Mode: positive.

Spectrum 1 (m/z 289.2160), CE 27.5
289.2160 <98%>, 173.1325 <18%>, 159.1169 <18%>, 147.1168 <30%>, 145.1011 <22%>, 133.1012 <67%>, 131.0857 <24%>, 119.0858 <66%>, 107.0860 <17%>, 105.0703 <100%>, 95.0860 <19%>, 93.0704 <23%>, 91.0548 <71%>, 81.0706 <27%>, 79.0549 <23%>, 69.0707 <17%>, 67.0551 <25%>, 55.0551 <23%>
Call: The ion is C19H29O2+. (p = 1.00).
Peak formulas, by exact mass: 55.0551 C4H7+; 67.0551 C5H7+; 69.0707 C5H9+; 79.0549 C6H7+; 81.0706 C6H9+; 91.0548 C7H7+ (C12H22O2 lost); 93.0704 C7H9+ (C12H20O2 lost); 95.0860 C7H11+ (C12H18O2 lost); 105.0703 C8H9+ (C11H20O2 lost); 107.0860 C8H11+ (C11H18O2 lost); 119.0858 C9H11+ (C10H18O2 lost); 131.0857 C10H11+ (C9H18O2 lost); 133.1012 C10H13+ (C9H16O2 lost); 145.1011 C11H13+ (C8H16O2 lost); 147.1168 C11H15+ (C8H14O2 lost); 159.1169 C12H15+ (C7H14O2 lost); 173.1325 C13H17+ (C6H12O2 lost); 289.2160 C19H29O2+ precursor

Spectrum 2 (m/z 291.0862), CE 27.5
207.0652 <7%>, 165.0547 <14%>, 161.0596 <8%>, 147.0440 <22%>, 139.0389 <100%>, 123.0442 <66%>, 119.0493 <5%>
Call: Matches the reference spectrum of epicatechin. Formula C15H14O6, ion [M+H]+, structure c1(C2Oc3cc(O)cc(O)c3CC2O)ccc(O)c(O)c1. Ambiguous: 3`,4,4`,5,7-Pentahydroxyflavan (Oc1cc(O)c2c(c1)OC(c1ccc(O)c(O)c1)CC2O) fits too.
Peak formulas, by exact mass: 119.0493 C8H7O+ (C7H8O5 lost); 123.0442 C7H7O2+ (C8H8O4 lost); 139.0389 C7H7O3+ (C8H8O3 lost); 147.0440 C9H7O2+ (C6H8O4 lost); 161.0596 C10H9O2+ (C5H6O4 lost); 165.0547 C9H9O3+ (C6H6O3 lost); 207.0652 C11H11O4+ (C4H4O2 lost)

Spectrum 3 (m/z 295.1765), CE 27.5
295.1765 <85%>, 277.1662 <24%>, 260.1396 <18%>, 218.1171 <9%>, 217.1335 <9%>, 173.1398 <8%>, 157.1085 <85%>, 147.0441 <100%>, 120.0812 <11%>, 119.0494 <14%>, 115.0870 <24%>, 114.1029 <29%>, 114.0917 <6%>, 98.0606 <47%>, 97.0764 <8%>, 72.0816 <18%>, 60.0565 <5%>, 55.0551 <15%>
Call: C14H23N4O3+; most likely C14H22N4O3 as [M+H]+. No structure assigned. (p = 0.97).
Peak formulas, by exact mass: 55.0551 C4H7+; 72.0816 C4H10N+; 97.0764 C5H9N2+ (C9H14N2O3 lost); 98.0606 C5H8NO+ (C9H15N3O2 lost); 114.0917 C6H12NO+ (C8H11N3O2 lost); 114.1029 C5H12N3+ (C9H11NO3 lost); 115.0870 C5H11N2O+ (C9H12N2O2 lost); 119.0494 C8H7O+ (C6H16N4O2 lost); 120.0812 C8H10N+ (C6H13N3O3 lost); 147.0441 C9H7O2+ (C5H16N4O lost); 157.1085 C6H13N4O+ (C8H10O2 lost); 173.1398 C7H17N4O+ (C7H6O2 lost); 217.1335 C13H17N2O+ (CH6N2O2 lost); 218.1171 C13H16NO2+ (CH7N3O lost); 260.1396 C14H18N3O2+ (H2O + NH3 lost); 277.1662 C14H21N4O2+ (H2O lost); 295.1765 C14H23N4O3+ precursor

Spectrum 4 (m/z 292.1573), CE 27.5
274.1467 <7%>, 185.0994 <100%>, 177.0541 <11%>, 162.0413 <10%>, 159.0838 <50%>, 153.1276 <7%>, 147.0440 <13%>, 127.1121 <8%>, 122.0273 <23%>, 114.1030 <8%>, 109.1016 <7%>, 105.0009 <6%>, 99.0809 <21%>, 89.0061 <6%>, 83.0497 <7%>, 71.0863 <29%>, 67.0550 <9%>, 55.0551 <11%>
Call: C13H26NO4S+; most likely C13H25NO4S as [M+H]+. No structure assigned. (p = 0.95).
Peak formulas, by exact mass: 55.0551 C4H7+; 67.0550 C5H7+; 71.0863 C5H11+; 83.0497 C5H7O+; 89.0061 C3H5OS+; 99.0809 C6H11O+ (C7H15NO3S lost); 105.0009 C3H5O2S+ (C10H21NO2 lost); 109.1016 C8H13+ (C5H13NO4S lost); 122.0273 C3H8NO2S+ (C10H18O2 lost); 127.1121 C8H15O+ (C5H11NO3S lost); 147.0440 C9H7O2+ (C4H19NO2S lost); 153.1276 C10H17O+ (C3H9NO3S lost); 159.0838 C8H15OS+ (C5H11NO3 lost); 185.0994 C10H17OS+ (C3H9NO3 lost); 274.1467 C13H24NO3S+ (H2O lost)

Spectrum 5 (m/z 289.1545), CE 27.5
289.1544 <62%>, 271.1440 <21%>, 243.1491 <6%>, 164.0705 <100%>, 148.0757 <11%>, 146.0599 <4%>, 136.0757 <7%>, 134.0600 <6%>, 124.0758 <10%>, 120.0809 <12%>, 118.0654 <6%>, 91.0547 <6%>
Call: The ion is C16H21N2O3+. (p = 0.99).
Peak formulas, by exact mass: 91.0547 C7H7+ (C9H14N2O3 lost); 118.0654 C8H8N+ (C8H13NO3 lost); 120.0809 C8H10N+ (C8H11NO3 lost); 124.0758 C7H10NO+ (C9H11NO2 lost); 134.0600 C8H8NO+ (C8H13NO2 lost); 136.0757 C8H10NO+ (C8H11NO2 lost); 146.0599 C9H8NO+ (C7H13NO2 lost); 148.0757 C9H10NO+ (C7H11NO2 lost); 164.0705 C9H10NO2+ (C7H11NO lost); 243.1491 C15H19N2O+ (CH2O2 lost); 271.1440 C16H19N2O2+ (H2O lost); 289.1544 C16H21N2O3+ precursor

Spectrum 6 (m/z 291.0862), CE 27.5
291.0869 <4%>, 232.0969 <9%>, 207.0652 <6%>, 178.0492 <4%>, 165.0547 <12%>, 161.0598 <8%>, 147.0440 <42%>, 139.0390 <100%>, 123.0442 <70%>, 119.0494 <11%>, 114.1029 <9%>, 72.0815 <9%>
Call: C15H14O6, seen as [M+H]+. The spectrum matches epicatechin, c1c(C2Oc3cc(O)cc(O)c3CC2O)ccc(O)c1O (MSI level 2). The spectrum does not separate it from 3`,4,4`,5,7-Pentahydroxyflavan (Oc1cc(O)c2c(c1)OC(c1ccc(O)c(O)c1)CC2O).
Peak formulas, by exact mass: 119.0494 C8H7O+ (C7H8O5 lost); 123.0442 C7H7O2+ (C8H8O4 lost); 139.0390 C7H7O3+ (C8H8O3 lost); 147.0440 C9H7O2+ (C6H8O4 lost); 161.0598 C10H9O2+ (C5H6O4 lost); 165.0547 C9H9O3+ (C6H6O3 lost); 207.0652 C11H11O4+ (C4H4O2 lost); 291.0869 C15H15O6+ precursor

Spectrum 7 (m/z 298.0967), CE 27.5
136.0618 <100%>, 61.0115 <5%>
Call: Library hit: 5'-methylthioadenosine; C11H15N5O3S; [M+H]+; Nc1ncnc2c1ncn2C1OC(CSC)C(O)C1O.
Peak formulas, by exact mass: 61.0115 C2H5S+; 136.0618 C5H6N5+ protonated adenine

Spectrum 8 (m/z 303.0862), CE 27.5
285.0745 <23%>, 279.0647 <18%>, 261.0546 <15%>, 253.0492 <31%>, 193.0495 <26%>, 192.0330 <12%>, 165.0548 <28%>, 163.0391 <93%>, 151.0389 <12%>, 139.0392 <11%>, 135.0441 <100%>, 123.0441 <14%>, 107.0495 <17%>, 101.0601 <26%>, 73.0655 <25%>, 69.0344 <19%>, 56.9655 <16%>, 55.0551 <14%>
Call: Formula C16H14O6 ([M+H]+), rings plus double bonds: 10. No structure assigned.
Peak formulas, by exact mass: 55.0551 C4H7+; 69.0344 C4H5O+; 73.0655 C4H9O+; 101.0601 C5H9O2+; 107.0495 C7H7O+ (C9H8O5 lost); 123.0441 C7H7O2+ (C9H8O4 lost); 135.0441 C8H7O2+ (C8H8O4 lost); 139.0392 C7H7O3+ (C9H8O3 lost); 151.0389 C8H7O3+ (C8H8O3 lost); 163.0391 C9H7O3+ (C7H8O3 lost); 165.0548 C9H9O3+ (C7H6O3 lost); 193.0495 C10H9O4+ (C6H6O2 lost); 253.0492 C15H9O4+ (CH6O2 lost)

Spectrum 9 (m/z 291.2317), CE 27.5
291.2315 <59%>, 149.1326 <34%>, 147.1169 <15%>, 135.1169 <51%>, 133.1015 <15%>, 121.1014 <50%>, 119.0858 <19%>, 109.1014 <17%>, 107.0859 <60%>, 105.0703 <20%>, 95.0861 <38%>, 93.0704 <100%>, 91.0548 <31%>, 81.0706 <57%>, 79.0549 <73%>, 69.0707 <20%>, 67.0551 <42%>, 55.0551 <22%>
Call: The ion is C19H31O2+. (p = 1.00).
Peak formulas, by exact mass: 55.0551 C4H7+; 67.0551 C5H7+; 69.0707 C5H9+; 79.0549 C6H7+; 81.0706 C6H9+; 91.0548 C7H7+; 93.0704 C7H9+ (C12H22O2 lost); 95.0861 C7H11+ (C12H20O2 lost); 105.0703 C8H9+ (C11H22O2 lost); 107.0859 C8H11+ (C11H20O2 lost); 109.1014 C8H13+ (C11H18O2 lost); 119.0858 C9H11+ (C10H20O2 lost); 121.1014 C9H13+ (C10H18O2 lost); 133.1015 C10H13+ (C9H18O2 lost); 135.1169 C10H15+ (C9H16O2 lost); 147.1169 C11H15+ (C8H16O2 lost); 149.1326 C11H17+ (C8H14O2 lost); 291.2315 C19H31O2+ precursor

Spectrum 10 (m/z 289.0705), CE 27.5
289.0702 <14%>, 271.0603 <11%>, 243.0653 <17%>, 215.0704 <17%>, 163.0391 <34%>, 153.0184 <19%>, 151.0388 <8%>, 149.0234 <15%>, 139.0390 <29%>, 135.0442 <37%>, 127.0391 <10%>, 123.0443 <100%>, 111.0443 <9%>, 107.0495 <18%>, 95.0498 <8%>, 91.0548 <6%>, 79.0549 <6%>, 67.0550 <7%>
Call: C15H13O6+; most likely C15H12O6 as [M+H]+. No structure assigned. (p = 0.94).
Chance of each structure for C15H12O6 [M+H]+: O=C1Cc2c(O)cc(O)cc2OC1c1ccc(O)c(O)c1: 0.09; 4-(5,7-dihydroxy-2H-chromen-3-yl)benzene-1,2,3-triol, Oc1cc(O)c2c(c1)OCC(c1ccc(O)c(O)c1O)=C2: 0.05; 2-(2,6-dihydroxyphenyl)-5,7-dihydroxy-4H-chromen-3-one, O=C1Cc2c(O)cc(O)cc2OC1c1c(O)cccc1O: 0.03; not listed: 0.83
Peak formulas, by exact mass: 67.0550 C5H7+; 79.0549 C6H7+; 91.0548 C7H7+ (C8H6O6 lost); 95.0498 C6H7O+ (C9H6O5 lost); 107.0495 C7H7O+ (C8H6O5 lost); 111.0443 C6H7O2+ (C9H6O4 lost); 123.0443 C7H7O2+ (C8H6O4 lost); 127.0391 C6H7O3+ (C9H6O3 lost); 135.0442 C8H7O2+ (C7H6O4 lost); 139.0390 C7H7O3+ (C8H6O3 lost); 149.0234 C8H5O3+ (C7H8O3 lost); 151.0388 C8H7O3+ (C7H6O3 lost); 153.0184 C7H5O4+ (C8H8O2 lost); 163.0391 C9H7O3+ (C6H6O3 lost); 215.0704 C13H11O3+ (C2H2O3 lost); 243.0653 C14H11O4+ (CH2O2 lost); 271.0603 C15H11O5+ (H2O lost); 289.0702 C15H13O6+ precursor

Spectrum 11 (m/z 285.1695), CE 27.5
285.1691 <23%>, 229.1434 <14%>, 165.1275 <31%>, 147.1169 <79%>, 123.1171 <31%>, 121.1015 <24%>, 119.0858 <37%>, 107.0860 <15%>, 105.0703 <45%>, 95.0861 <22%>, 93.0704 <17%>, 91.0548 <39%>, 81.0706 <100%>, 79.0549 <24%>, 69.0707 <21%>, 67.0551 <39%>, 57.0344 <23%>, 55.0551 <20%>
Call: The ion is C15H25O5+. (p = 0.99).
Peak formulas, by exact mass: 55.0551 C4H7+; 57.0344 C3H5O+; 67.0551 C5H7+; 69.0707 C5H9+; 79.0549 C6H7+; 81.0706 C6H9+; 91.0548 C7H7+ (C8H18O5 lost); 93.0704 C7H9+ (C8H16O5 lost); 95.0861 C7H11+ (C8H14O5 lost); 105.0703 C8H9+ (C7H16O5 lost); 107.0860 C8H11+ (C7H14O5 lost); 119.0858 C9H11+ (C6H14O5 lost); 121.1015 C9H13+ (C6H12O5 lost); 123.1171 C9H15+ (C6H10O5 lost); 147.1169 C11H15+ (C4H10O5 lost); 165.1275 C11H17O+ (C4H8O4 lost); 229.1434 C12H21O4+ (C3H4O lost); 285.1691 C15H25O5+ precursor

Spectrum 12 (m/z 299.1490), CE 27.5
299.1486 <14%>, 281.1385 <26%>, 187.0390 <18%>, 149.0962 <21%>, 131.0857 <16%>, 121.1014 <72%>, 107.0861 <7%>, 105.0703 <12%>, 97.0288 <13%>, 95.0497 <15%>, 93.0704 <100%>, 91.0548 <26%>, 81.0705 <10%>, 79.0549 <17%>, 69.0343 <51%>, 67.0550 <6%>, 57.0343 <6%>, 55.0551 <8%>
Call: The ion is C15H23O6+. (p = 1.00).
Peak formulas, by exact mass: 55.0551 C4H7+; 57.0343 C3H5O+; 67.0550 C5H7+; 69.0343 C4H5O+; 79.0549 C6H7+; 81.0705 C6H9+; 91.0548 C7H7+; 93.0704 C7H9+; 95.0497 C6H7O+; 97.0288 C5H5O2+; 105.0703 C8H9+ (C7H14O6 lost); 107.0861 C8H11+ (C7H12O6 lost); 121.1014 C9H13+ (C6H10O6 lost); 131.0857 C10H11+ (C5H12O6 lost); 149.0962 C10H13O+ (C5H10O5 lost); 281.1385 C15H21O5+ (H2O lost); 299.1486 C15H23O6+ precursor

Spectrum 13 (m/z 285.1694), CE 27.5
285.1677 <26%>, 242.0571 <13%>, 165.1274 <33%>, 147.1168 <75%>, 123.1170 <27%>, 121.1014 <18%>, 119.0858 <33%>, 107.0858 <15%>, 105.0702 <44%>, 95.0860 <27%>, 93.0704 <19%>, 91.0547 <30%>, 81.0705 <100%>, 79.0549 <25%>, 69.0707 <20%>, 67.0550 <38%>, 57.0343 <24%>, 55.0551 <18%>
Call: The ion is C15H25O5+. (p = 0.99).
Peak formulas, by exact mass: 55.0551 C4H7+; 57.0343 C3H5O+; 67.0550 C5H7+; 69.0707 C5H9+; 79.0549 C6H7+; 81.0705 C6H9+; 91.0547 C7H7+ (C8H18O5 lost); 93.0704 C7H9+ (C8H16O5 lost); 95.0860 C7H11+ (C8H14O5 lost); 105.0702 C8H9+ (C7H16O5 lost); 107.0858 C8H11+ (C7H14O5 lost); 119.0858 C9H11+ (C6H14O5 lost); 121.1014 C9H13+ (C6H12O5 lost); 123.1170 C9H15+ (C6H10O5 lost); 147.1168 C11H15+ (C4H10O5 lost); 165.1274 C11H17O+ (C4H8O4 lost); 285.1677 C15H25O5+ precursor

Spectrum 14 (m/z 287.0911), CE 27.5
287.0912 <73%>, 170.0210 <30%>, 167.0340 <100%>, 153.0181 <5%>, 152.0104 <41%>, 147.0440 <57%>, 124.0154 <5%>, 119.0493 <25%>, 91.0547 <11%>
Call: C16H15O5+; most likely C16H14O5 as [M+H]+. No structure assigned. (p = 0.95).
Peak formulas, by exact mass: 91.0547 C7H7+ (C9H8O5 lost); 119.0493 C8H7O+ (C8H8O4 lost); 147.0440 C9H7O2+ (C7H8O3 lost); 152.0104 C7H4O4+•; 153.0181 C7H5O4+ (C9H10O lost); 167.0340 C8H7O4+ (C8H8O lost); 170.0210 C7H6O5+•; 287.0912 C16H15O5+ precursor

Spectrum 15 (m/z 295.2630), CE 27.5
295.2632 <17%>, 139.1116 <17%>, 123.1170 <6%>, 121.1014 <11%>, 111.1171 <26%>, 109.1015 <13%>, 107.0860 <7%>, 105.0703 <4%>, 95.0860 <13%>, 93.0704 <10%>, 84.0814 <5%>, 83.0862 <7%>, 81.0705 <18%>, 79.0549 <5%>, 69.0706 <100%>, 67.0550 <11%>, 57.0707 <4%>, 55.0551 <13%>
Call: The ion is C19H35O2+. (p = 1.00).
Peak formulas, by exact mass: 55.0551 C4H7+; 57.0707 C4H9+; 67.0550 C5H7+; 69.0706 C5H9+; 79.0549 C6H7+; 81.0705 C6H9+; 83.0862 C6H11+; 93.0704 C7H9+; 95.0860 C7H11+; 105.0703 C8H9+ (C11H26O2 lost); 107.0860 C8H11+ (C11H24O2 lost); 109.1015 C8H13+ (C11H22O2 lost); 111.1171 C8H15+ (C11H20O2 lost); 121.1014 C9H13+ (C10H22O2 lost); 123.1170 C9H15+ (C10H20O2 lost); 139.1116 C9H15O+ (C10H20O lost); 295.2632 C19H35O2+ precursor

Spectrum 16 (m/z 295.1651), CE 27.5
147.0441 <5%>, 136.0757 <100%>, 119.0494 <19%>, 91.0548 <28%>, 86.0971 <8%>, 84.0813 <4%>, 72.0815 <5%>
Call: H-Tyr-Leu-OH, CC(C)CC(NC(=O)C(N)Cc1ccc(O)cc1)C(=O)O or a close isomer (C15H22N2O4, [M+H]+). Class: Carboxylic acids and derivatives. (p = 0.91).
Chance of each structure for C15H22N2O4 [M+H]+: H-Tyr-Leu-OH, CC(C)CC(NC(=O)C(N)Cc1ccc(O)cc1)C(=O)O: 0.39; H-Tyr-Ile-OH, CCC(C)C(NC(=O)C(N)Cc1ccc(O)cc1)C(=O)O: 0.09; not listed: 0.52
Peak formulas, by exact mass: 72.0815 C4H10N+; 84.0813 C5H10N+; 86.0971 C5H12N+; 91.0548 C7H7+; 119.0494 C8H7O+ (C7H16N2O3 lost); 136.0757 C8H10NO+ (C7H13NO3 lost); 147.0441 C9H7O2+ (C6H16N2O2 lost)

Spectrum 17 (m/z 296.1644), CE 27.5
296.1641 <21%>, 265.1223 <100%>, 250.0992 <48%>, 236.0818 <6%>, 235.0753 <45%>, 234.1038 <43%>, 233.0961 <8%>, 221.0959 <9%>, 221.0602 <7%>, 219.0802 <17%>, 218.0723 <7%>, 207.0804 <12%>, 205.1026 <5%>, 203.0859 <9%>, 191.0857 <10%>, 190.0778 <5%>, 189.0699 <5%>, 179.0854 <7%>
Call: The ion is C19H22NO2+. (p = 1.00).
Peak formulas, by exact mass: 179.0854 C14H11+ (C5H11NO2 lost); 191.0857 C15H11+ (C4H11NO2 lost); 203.0859 C16H11+ (C3H11NO2 lost); 207.0804 C15H11O+ (C4H11NO lost); 219.0802 C16H11O+ (C3H11NO lost); 221.0959 C16H13O+ (C3H9NO lost); 233.0961 C17H13O+ (C2H9NO lost); 234.1038 C17H14O+•; 250.0992 C17H14O2+•; 265.1223 C18H17O2+ (CH5N lost); 296.1641 C19H22NO2+ precursor

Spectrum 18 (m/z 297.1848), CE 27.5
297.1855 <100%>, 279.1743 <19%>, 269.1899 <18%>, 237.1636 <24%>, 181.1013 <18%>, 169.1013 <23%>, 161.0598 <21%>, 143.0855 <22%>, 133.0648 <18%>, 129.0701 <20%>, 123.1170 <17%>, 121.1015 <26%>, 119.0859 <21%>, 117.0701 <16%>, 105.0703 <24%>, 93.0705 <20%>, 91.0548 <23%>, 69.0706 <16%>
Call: The ion is C20H25O2+. (p = 1.00).
Peak formulas, by exact mass: 69.0706 C5H9+; 91.0548 C7H7+; 93.0705 C7H9+; 105.0703 C8H9+ (C12H16O2 lost); 117.0701 C9H9+ (C11H16O2 lost); 119.0859 C9H11+ (C11H14O2 lost); 121.1015 C9H13+ (C11H12O2 lost); 123.1170 C9H15+ (C11H10O2 lost); 129.0701 C10H9+ (C10H16O2 lost); 133.0648 C9H9O+ (C11H16O lost); 143.0855 C11H11+ (C9H14O2 lost); 161.0598 C10H9O2+ (C10H16 lost); 169.1013 C13H13+ (C7H12O2 lost); 181.1013 C14H13+ (C6H12O2 lost); 237.1636 C18H21+ (C2H4O2 lost); 269.1899 C19H25O+ (CO lost); 279.1743 C20H23O+ (H2O lost); 297.1855 C20H25O2+ precursor

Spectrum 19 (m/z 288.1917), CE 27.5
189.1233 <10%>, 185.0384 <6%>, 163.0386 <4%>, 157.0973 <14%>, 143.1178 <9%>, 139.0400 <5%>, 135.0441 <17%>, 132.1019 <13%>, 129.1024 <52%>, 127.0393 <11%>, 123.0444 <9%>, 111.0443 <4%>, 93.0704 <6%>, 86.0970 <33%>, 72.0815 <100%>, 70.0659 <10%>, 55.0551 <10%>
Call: C13H26N3O4+; most likely C13H25N3O4 as [M+H]+. No structure assigned. (p = 0.95).
Chance of each structure for C13H25N3O4 [M+H]+: Val-Gly-Ile, CCC(C)C(NC(=O)CNC(=O)C(N)C(C)C)C(=O)O: 0.36; Val-Gly-Leu, CC(C)CC(NC(=O)CNC(=O)C(N)C(C)C)C(=O)O: 0.09; not listed: 0.55
Peak formulas, by exact mass: 55.0551 C4H7+; 70.0659 C4H8N+; 72.0815 C4H10N+; 86.0970 C5H12N+; 93.0704 C7H9+ (C6H17N3O4 lost); 111.0443 C6H7O2+ (C7H19N3O2 lost); 123.0444 C7H7O2+ (C6H19N3O2 lost); 127.0393 C6H7O3+ (C7H19N3O lost); 129.1024 C6H13N2O+ (C7H13NO3 lost); 132.1019 C6H14NO2+ (C7H12N2O2 lost); 135.0441 C8H7O2+ (C5H19N3O2 lost); 139.0400 C7H7O3+ (C6H19N3O lost); 143.1178 C7H15N2O+ (C6H11NO3 lost); 157.0973 C7H13N2O2+ (C6H13NO2 lost); 189.1233 C8H17N2O3+ (C5H9NO lost)

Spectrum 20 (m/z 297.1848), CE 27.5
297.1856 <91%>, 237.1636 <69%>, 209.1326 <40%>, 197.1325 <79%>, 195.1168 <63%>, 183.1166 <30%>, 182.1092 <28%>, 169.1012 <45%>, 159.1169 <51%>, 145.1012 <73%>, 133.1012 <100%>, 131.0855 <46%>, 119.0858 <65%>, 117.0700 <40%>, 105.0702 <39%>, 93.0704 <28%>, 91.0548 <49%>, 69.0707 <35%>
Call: The ion is C20H25O2+. (p = 0.99).
Peak formulas, by exact mass: 69.0707 C5H9+; 91.0548 C7H7+; 93.0704 C7H9+; 105.0702 C8H9+ (C12H16O2 lost); 117.0700 C9H9+ (C11H16O2 lost); 119.0858 C9H11+ (C11H14O2 lost); 131.0855 C10H11+ (C10H14O2 lost); 133.1012 C10H13+ (C10H12O2 lost); 145.1012 C11H13+ (C9H12O2 lost); 159.1169 C12H15+ (C8H10O2 lost); 169.1012 C13H13+ (C7H12O2 lost); 182.1092 C14H14+•; 183.1166 C14H15+ (C6H10O2 lost); 195.1168 C15H15+ (C5H10O2 lost); 197.1325 C15H17+ (C5H8O2 lost); 209.1326 C16H17+ (C4H8O2 lost); 237.1636 C18H21+ (C2H4O2 lost); 297.1856 C20H25O2+ precursor

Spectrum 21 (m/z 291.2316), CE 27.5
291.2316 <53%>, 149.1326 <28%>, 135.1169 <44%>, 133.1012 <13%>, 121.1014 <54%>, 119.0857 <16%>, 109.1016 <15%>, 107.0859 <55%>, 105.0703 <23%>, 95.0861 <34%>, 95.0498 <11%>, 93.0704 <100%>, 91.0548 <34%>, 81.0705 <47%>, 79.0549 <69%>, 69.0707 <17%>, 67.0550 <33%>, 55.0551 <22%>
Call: The ion is C19H31O2+. (p = 1.00).
Peak formulas, by exact mass: 55.0551 C4H7+; 67.0550 C5H7+; 69.0707 C5H9+; 79.0549 C6H7+; 81.0705 C6H9+; 91.0548 C7H7+; 93.0704 C7H9+ (C12H22O2 lost); 95.0498 C6H7O+ (C13H24O lost); 95.0861 C7H11+ (C12H20O2 lost); 105.0703 C8H9+ (C11H22O2 lost); 107.0859 C8H11+ (C11H20O2 lost); 109.1016 C8H13+ (C11H18O2 lost); 119.0857 C9H11+ (C10H20O2 lost); 121.1014 C9H13+ (C10H18O2 lost); 133.1012 C10H13+ (C9H18O2 lost); 135.1169 C10H15+ (C9H16O2 lost); 149.1326 C11H17+ (C8H14O2 lost); 291.2316 C19H31O2+ precursor

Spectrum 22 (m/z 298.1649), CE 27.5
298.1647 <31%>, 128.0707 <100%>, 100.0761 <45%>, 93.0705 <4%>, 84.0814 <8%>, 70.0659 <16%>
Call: C15H24NO5+; most likely C15H23NO5 as [M+H]+. No structure assigned. (p = 0.93).
Chance of each structure for C15H23NO5 [M+H]+: CC1=CC(O)C(C(CN2CCCC2C(=O)O)C(=O)O)CC1 (in silico): 0.19; not listed: 0.81
Peak formulas, by exact mass: 70.0659 C4H8N+; 84.0814 C5H10N+; 93.0705 C7H9+; 100.0761 C5H10NO+ (C10H14O4 lost); 128.0707 C6H10NO2+ (C9H14O3 lost); 298.1647 C15H24NO5+ precursor

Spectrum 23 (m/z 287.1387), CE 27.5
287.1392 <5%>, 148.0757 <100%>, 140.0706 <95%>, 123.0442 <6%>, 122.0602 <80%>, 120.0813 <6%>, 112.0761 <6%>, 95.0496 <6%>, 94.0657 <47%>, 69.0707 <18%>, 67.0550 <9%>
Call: C16H19N2O3+; most likely C16H18N2O3 as [M+H]+. No structure assigned. (p = 0.74).
Peak formulas, by exact mass: 67.0550 C5H7+; 69.0707 C5H9+; 94.0657 C6H8N+ (C10H11NO3 lost); 95.0496 C6H7O+ (C10H12N2O2 lost); 112.0761 C6H10NO+ (C10H9NO2 lost); 120.0813 C8H10N+ (C8H9NO3 lost); 122.0602 C7H8NO+ (C9H11NO2 lost); 123.0442 C7H7O2+ (C9H12N2O lost); 140.0706 C7H10NO2+ (C9H9NO lost); 148.0757 C9H10NO+ (C7H9NO2 lost); 287.1392 C16H19N2O3+ precursor

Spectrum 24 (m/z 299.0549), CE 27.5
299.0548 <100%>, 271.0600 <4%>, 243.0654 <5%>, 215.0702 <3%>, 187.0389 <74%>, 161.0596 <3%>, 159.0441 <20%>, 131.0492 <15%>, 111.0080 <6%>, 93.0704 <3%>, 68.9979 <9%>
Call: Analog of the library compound (O=C1CC(=O)c2c(c(O)c3ccccc3c2O)C1=O); mass difference +42.0106, +C2H2O. 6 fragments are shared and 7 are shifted. Likely C16H10O6, observed as [M+H]+. Treat the relationship as a lead only.
Peak formulas, by exact mass: 68.9979 C3HO2+; 111.0080 C5H3O3+ (C11H8O3 lost); 131.0492 C9H7O+ (C7H4O5 lost); 159.0441 C10H7O2+ (C6H4O4 lost); 187.0389 C11H7O3+ (C5H4O3 lost); 215.0702 C13H11O3+ (C3O3 lost); 243.0654 C14H11O4+ (C2O2 lost); 271.0600 C15H11O5+ (CO lost); 299.0548 C16H11O6+ precursor

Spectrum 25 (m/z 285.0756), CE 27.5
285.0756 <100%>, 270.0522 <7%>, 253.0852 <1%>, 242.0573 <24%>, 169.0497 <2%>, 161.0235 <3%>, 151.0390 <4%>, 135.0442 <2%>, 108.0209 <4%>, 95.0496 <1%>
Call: C16H13O5+; most likely C16H12O5 as [M+H]+. No structure assigned. (p = 1.00).
Chance of each structure for C16H12O5 [M+H]+: 2-(3,4-dihydroxyphenyl)-7-methoxychromen-4-one, COc1ccc2c(=O)cc(-c3ccc(O)c(O)c3)oc2c1: 0.19; COc1ccc2oc(-c3ccc(O)c(O)c3)cc(=O)c2c1 (in silico): 0.11; not listed: 0.70
Peak formulas, by exact mass: 95.0496 C6H7O+ (C10H6O4 lost); 108.0209 C6H4O2+•; 135.0442 C8H7O2+ (C8H6O3 lost); 151.0390 C8H7O3+ (C8H6O2 lost); 161.0235 C9H5O3+ (C7H8O2 lost); 169.0497 C8H9O4+ (C8H4O lost); 242.0573 C14H10O4+•; 270.0522 C15H10O5+•; 285.0756 C16H13O5+ precursor

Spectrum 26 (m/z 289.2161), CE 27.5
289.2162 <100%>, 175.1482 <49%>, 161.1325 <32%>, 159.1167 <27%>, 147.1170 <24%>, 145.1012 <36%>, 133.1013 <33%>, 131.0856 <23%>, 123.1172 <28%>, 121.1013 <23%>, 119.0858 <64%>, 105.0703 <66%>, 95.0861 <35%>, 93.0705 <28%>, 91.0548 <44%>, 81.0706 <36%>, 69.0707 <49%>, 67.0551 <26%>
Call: The ion is C19H29O2+. (p = 1.00).
Chance of each structure for C19H28O2 [M+H]+: CC(C=CC1=C(C)CCCC1(C)C)=CC=CC(C)C(=O)O: 0.09; CC(C=O)=CC=CC1C(C)C=CC2CC(C)C(O)C(C)C21: 0.03; not listed: 0.88
Peak formulas, by exact mass: 67.0551 C5H7+; 69.0707 C5H9+; 81.0706 C6H9+; 91.0548 C7H7+ (C12H22O2 lost); 93.0705 C7H9+ (C12H20O2 lost); 95.0861 C7H11+ (C12H18O2 lost); 105.0703 C8H9+ (C11H20O2 lost); 119.0858 C9H11+ (C10H18O2 lost); 121.1013 C9H13+ (C10H16O2 lost); 123.1172 C9H15+ (C10H14O2 lost); 131.0856 C10H11+ (C9H18O2 lost); 133.1013 C10H13+ (C9H16O2 lost); 145.1012 C11H13+ (C8H16O2 lost); 147.1170 C11H15+ (C8H14O2 lost); 159.1167 C12H15+ (C7H14O2 lost); 161.1325 C12H17+ (C7H12O2 lost); 175.1482 C13H19+ (C6H10O2 lost); 289.2162 C19H29O2+ precursor

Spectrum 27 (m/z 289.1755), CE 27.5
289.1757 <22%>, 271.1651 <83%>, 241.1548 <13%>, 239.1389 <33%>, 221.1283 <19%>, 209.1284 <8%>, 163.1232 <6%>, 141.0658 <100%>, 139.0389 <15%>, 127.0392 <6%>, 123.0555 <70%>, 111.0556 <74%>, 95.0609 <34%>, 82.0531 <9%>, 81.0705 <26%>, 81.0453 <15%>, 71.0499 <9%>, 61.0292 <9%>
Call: C13H25N2O5+; most likely C13H24N2O5 as [M+H]+. No structure assigned. (p = 0.85).
Peak formulas, by exact mass: 61.0292 C2H5O2+; 71.0499 C4H7O+; 81.0453 C4H5N2+; 81.0705 C6H9+; 95.0609 C5H7N2+ (C8H18O5 lost); 111.0556 C5H7N2O+ (C8H18O4 lost); 123.0555 C6H7N2O+ (C7H18O4 lost); 127.0392 C6H7O3+ (C7H18N2O2 lost); 139.0389 C7H7O3+ (C6H18N2O2 lost); 141.0658 C6H9N2O2+ (C7H16O3 lost); 163.1232 C10H15N2+ (C3H10O5 lost); 209.1284 C11H17N2O2+ (C2H8O3 lost); 221.1283 C12H17N2O2+ (CH8O3 lost); 239.1389 C12H19N2O3+ (CH6O2 lost); 241.1548 C12H21N2O3+ (CH4O2 lost); 271.1651 C13H23N2O4+ (H2O lost); 289.1757 C13H25N2O5+ precursor

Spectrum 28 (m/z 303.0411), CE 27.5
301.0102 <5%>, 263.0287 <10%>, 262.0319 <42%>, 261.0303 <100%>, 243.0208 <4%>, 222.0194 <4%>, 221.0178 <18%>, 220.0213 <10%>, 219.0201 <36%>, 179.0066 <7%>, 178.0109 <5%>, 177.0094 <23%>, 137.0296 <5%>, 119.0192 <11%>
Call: Unknown.

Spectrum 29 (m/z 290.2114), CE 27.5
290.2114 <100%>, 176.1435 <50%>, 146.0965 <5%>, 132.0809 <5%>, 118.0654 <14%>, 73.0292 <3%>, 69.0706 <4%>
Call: The ion is C18H28NO2+. (p = 0.99).
Peak formulas, by exact mass: 69.0706 C5H9+; 73.0292 C3H5O2+; 118.0654 C8H8N+ (C10H20O2 lost); 132.0809 C9H10N+ (C9H18O2 lost); 146.0965 C10H12N+ (C8H16O2 lost); 176.1435 C12H18N+ (C6H10O2 lost); 290.2114 C18H28NO2+ precursor

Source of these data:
Study organism: Albizia julibrissin
Acquired on: Q Exactive
Dataset: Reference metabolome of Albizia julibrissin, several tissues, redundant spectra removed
